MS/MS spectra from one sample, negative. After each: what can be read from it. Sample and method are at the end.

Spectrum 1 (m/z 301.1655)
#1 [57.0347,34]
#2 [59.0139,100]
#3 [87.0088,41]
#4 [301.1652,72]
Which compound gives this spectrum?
Ion formula C15H25O6-; adduct and structure open. RT = 10.9 min Collision energy 30.
Peak assignments: m/z 57.0347 C3H5O- | m/z 59.0139 C2H3O2- | m/z 87.0088 C3H3O3- | m/z 301.1652 precursor

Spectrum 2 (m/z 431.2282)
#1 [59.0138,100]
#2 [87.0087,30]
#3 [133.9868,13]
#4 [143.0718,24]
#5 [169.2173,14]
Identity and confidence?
Tentative composition C21H35O9-. RT = 10.9 min Collision energy 30.
Peak assignments: m/z 59.0138 C2H3O2- | m/z 87.0087 C3H3O3- | m/z 143.0718 C7H11O3-

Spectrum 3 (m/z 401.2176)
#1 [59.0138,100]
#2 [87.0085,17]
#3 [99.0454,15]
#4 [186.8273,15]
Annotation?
Ion formula C20H33O8-; adduct and structure open. RT = 10.9 min Collision energy 30.
Peak assignments: m/z 59.0138 C2H3O2- | m/z 87.0085 C3H3O3- | m/z 99.0454 C5H7O2-

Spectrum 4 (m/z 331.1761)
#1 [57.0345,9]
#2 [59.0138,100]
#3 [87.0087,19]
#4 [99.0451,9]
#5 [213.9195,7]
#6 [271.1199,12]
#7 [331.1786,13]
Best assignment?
Ion formula C16H27O7-; adduct and structure open. RT = 10.9 min Collision energy 30.
Peak assignments: m/z 57.0345 C3H5O- | m/z 59.0138 C2H3O2- | m/z 87.0087 C3H3O3- | m/z 99.0451 C5H7O2- | m/z 331.1786 precursor

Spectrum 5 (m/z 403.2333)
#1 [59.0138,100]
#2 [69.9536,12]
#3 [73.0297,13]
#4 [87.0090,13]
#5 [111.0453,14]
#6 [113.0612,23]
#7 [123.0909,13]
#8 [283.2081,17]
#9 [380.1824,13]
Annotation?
Ion formula C20H35O8-; adduct and structure open. RT = 10.9 min Collision energy 30.
Peak assignments: m/z 59.0138 C2H3O2- | m/z 73.0297 C3H5O2- | m/z 87.0090 C3H3O3- | m/z 111.0453 C6H7O2- | m/z 113.0612 C6H9O2-

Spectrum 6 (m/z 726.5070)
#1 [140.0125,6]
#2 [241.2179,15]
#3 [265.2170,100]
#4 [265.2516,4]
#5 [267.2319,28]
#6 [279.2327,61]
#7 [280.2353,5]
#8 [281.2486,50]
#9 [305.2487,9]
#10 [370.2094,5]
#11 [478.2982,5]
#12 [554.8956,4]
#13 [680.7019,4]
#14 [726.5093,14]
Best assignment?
Fragments are those of a phosphatidylethanolamine. Mass fits PE 35:3, C40H74NO8P, as [M-H]-. RT = 10.9 min Collision energy 30.
Peak assignments: m/z 140.0125 C2H7NO4P- | m/z 241.2179 C15H29O2- | m/z 265.2170 C17H29O2- | m/z 279.2327 C18H31O2- | m/z 281.2486 C18H33O2- | m/z 305.2487 C20H33O2- | m/z 726.5093 precursor

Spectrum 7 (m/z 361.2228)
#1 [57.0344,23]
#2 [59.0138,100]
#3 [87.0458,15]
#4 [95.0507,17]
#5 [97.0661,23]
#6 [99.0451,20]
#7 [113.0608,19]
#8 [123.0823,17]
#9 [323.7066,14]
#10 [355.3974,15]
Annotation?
Ion formula C18H33O7-; adduct and structure open. RT = 10.9 min Collision energy 30.
Peak assignments: m/z 57.0344 C3H5O- | m/z 59.0138 C2H3O2- | m/z 87.0458 C4H7O2- | m/z 95.0507 C6H7O- | m/z 97.0661 C6H9O- | m/z 99.0451 C5H7O2- | m/z 113.0608 C6H9O2- | m/z 123.0823 C8H11O-

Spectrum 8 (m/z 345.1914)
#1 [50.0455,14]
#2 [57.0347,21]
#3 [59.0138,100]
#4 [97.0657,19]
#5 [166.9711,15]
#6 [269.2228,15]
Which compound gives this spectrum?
Ion formula C17H29O7-; adduct and structure open. RT = 10.9 min Collision energy 30.
Peak assignments: m/z 57.0347 C3H5O- | m/z 59.0138 C2H3O2- | m/z 97.0657 C6H9O-

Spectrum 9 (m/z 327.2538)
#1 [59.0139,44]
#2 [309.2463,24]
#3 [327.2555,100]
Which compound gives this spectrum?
Ion formula C19H35O4-; adduct and structure open. RT = 10.9 min Collision energy 30.
Peak assignments: m/z 59.0139 C2H3O2- | m/z 327.2555 precursor

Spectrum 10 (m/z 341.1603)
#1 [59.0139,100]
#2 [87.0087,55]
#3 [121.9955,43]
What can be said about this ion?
Ion formula C17H25O7-; adduct and structure open. RT = 10.9 min Collision energy 30.
Peak assignments: m/z 59.0139 C2H3O2- | m/z 87.0087 C3H3O3-

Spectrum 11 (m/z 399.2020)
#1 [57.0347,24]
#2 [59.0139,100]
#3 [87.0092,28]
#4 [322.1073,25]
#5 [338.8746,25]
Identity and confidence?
Ion formula C20H31O8-; adduct and structure open. RT = 10.9 min Collision energy 30.
Peak assignments: m/z 57.0347 C3H5O- | m/z 59.0139 C2H3O2- | m/z 87.0092 C3H3O3-

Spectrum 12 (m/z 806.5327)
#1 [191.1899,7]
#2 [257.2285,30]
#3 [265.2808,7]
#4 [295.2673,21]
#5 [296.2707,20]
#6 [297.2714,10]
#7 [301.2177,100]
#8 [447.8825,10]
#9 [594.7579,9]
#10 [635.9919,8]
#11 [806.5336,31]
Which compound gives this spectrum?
No annotation. RT = 10.9 min Collision energy 30.

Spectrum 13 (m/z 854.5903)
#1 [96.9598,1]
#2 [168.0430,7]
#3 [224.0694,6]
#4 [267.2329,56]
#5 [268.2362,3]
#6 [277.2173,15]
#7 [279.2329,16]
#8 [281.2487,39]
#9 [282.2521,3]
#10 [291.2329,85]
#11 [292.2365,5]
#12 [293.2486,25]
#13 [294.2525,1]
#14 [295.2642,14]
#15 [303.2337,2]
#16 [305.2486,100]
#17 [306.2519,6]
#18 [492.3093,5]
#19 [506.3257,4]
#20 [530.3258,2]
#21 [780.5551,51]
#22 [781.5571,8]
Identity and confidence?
Lipid: PC 37:4 (C45H82NO8P, [M+CH3COO]-). RT = 10.9 min Collision energy 30.
Peak assignments: m/z 168.0430 C4H11NO4P- | m/z 224.0694 C7H15NO5P- | m/z 267.2329 C17H31O2- | m/z 277.2173 C18H29O2- | m/z 279.2329 C18H31O2- | m/z 281.2487 C18H33O2- | m/z 291.2329 C19H31O2- | m/z 293.2486 C19H33O2- | m/z 295.2642 C19H35O2- | m/z 305.2486 C20H33O2- | m/z 492.3093 C24H47NO7P- | m/z 506.3257 C25H49NO7P- | m/z 780.5551 C44H79NO8P-

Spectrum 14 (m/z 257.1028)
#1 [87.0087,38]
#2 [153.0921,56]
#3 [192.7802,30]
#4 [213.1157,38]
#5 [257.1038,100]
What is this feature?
Ion formula C12H17O6-; adduct and structure open. RT = 10.9 min Collision energy 30.
Peak assignments: m/z 87.0087 C3H3O3- | m/z 153.0921 C9H13O2- | m/z 257.1038 precursor

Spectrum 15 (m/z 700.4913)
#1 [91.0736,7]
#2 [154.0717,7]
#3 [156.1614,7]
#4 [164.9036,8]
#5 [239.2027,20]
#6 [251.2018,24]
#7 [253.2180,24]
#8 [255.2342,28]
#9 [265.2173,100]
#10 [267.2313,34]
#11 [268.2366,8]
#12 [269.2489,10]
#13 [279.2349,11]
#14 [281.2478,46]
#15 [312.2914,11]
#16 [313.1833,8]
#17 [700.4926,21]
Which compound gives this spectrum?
C38H71NO8P-; most likely C38H72NO8P as [M-H]-. No structure assigned. RT = 10.9 min Collision energy 30.
Peak assignments: m/z 154.0717 C4H12NO5- | m/z 239.2027 C15H27O2- | m/z 251.2018 C16H27O2- | m/z 253.2180 C16H29O2- | m/z 265.2173 C17H29O2- | m/z 269.2489 C17H33O2- | m/z 281.2478 C18H33O2- | m/z 312.2914 C19H38NO2- | m/z 700.4926 precursor

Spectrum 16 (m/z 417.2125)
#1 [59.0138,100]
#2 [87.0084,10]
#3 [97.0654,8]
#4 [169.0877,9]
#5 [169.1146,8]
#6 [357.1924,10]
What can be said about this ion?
Ion formula C20H33O9-; adduct and structure open. RT = 10.9 min Collision energy 30.
Peak assignments: m/z 59.0138 C2H3O2- | m/z 87.0084 C3H3O3- | m/z 97.0654 C6H9O- | m/z 169.0877 C9H13O3- | m/z 357.1924 C18H29O7-

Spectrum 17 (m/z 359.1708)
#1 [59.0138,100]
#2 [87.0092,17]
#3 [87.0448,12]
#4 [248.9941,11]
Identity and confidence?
Ion formula C17H27O8-; adduct and structure open. RT = 10.9 min Collision energy 30.
Peak assignments: m/z 59.0138 C2H3O2- | m/z 87.0092 C3H3O3- | m/z 87.0448 C4H7O2-

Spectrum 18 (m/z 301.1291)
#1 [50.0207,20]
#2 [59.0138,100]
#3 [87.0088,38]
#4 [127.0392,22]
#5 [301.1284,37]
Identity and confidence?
Ion formula C14H21O7-; adduct and structure open. RT = 10.9 min Collision energy 30.
Peak assignments: m/z 59.0138 C2H3O2- | m/z 87.0088 C3H3O3- | m/z 127.0392 C6H7O3- | m/z 301.1284 precursor

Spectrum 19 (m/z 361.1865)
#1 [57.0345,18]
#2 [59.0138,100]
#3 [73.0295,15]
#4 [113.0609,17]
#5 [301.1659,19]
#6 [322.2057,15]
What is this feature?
Ion formula C17H29O8-; adduct and structure open. RT = 10.9 min Collision energy 30.
Peak assignments: m/z 57.0345 C3H5O- | m/z 59.0138 C2H3O2- | m/z 73.0295 C3H5O2- | m/z 113.0609 C6H9O2- | m/z 301.1659 C15H25O6-

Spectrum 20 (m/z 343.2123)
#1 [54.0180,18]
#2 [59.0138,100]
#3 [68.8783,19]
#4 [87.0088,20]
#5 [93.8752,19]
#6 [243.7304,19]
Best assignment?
Ion formula C18H31O6-; adduct and structure open. RT = 10.9 min Collision energy 30.
Peak assignments: m/z 59.0138 C2H3O2- | m/z 87.0088 C3H3O3-

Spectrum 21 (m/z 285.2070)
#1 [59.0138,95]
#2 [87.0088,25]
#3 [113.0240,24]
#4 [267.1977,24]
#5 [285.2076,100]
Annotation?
Ion formula C16H29O4-; adduct and structure open. RT = 10.9 min Collision energy 30.
Peak assignments: m/z 59.0138 C2H3O2- | m/z 87.0088 C3H3O3- | m/z 113.0240 C5H5O3- | m/z 285.2076 precursor

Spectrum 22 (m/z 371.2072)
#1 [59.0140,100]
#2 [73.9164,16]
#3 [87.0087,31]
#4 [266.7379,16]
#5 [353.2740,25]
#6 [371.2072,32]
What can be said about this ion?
Ion formula C19H31O7-; adduct and structure open. RT = 10.9 min Collision energy 30.
Peak assignments: m/z 59.0140 C2H3O2- | m/z 87.0087 C3H3O3- | m/z 371.2072 precursor

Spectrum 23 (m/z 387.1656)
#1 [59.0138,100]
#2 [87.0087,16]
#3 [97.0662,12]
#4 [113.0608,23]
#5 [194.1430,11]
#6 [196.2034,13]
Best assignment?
Ion formula C18H27O9-; adduct and structure open. RT = 10.9 min Collision energy 30.
Peak assignments: m/z 59.0138 C2H3O2- | m/z 87.0087 C3H3O3- | m/z 97.0662 C6H9O- | m/z 113.0608 C6H9O2-

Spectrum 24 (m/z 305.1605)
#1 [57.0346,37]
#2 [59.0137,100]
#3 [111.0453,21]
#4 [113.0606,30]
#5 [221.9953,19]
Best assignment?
Tentative composition C14H25O7-. RT = 10.9 min Collision energy 30.
Peak assignments: m/z 57.0346 C3H5O- | m/z 59.0137 C2H3O2- | m/z 111.0453 C6H7O2- | m/z 113.0606 C6H9O2-

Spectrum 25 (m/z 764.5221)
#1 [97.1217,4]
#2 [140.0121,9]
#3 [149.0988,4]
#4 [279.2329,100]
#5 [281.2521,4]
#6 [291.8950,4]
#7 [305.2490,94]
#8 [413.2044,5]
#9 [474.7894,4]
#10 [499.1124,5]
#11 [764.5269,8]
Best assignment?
Level 3: PE 18:2_20:3 | C43H76NO8P | [M-H]-. RT = 10.9 min Collision energy 30.
Peak assignments: m/z 140.0121 C2H7NO4P- | m/z 279.2329 C18H31O2- | m/z 305.2490 C20H33O2- | m/z 764.5269 precursor

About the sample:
Organism or sample type: Caenorhabditis elegans
MS platform: Thermo Orbitrap ID-X Tribrid
Preparation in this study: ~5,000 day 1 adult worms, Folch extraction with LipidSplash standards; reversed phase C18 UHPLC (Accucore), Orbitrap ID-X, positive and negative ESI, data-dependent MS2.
Material: whole worms (day 1 adults)
Medium: NGM plates with OP50, 51 mM NaCl
Time: day 1 adult
Method: negative mode lipidomics, C18
Genotype: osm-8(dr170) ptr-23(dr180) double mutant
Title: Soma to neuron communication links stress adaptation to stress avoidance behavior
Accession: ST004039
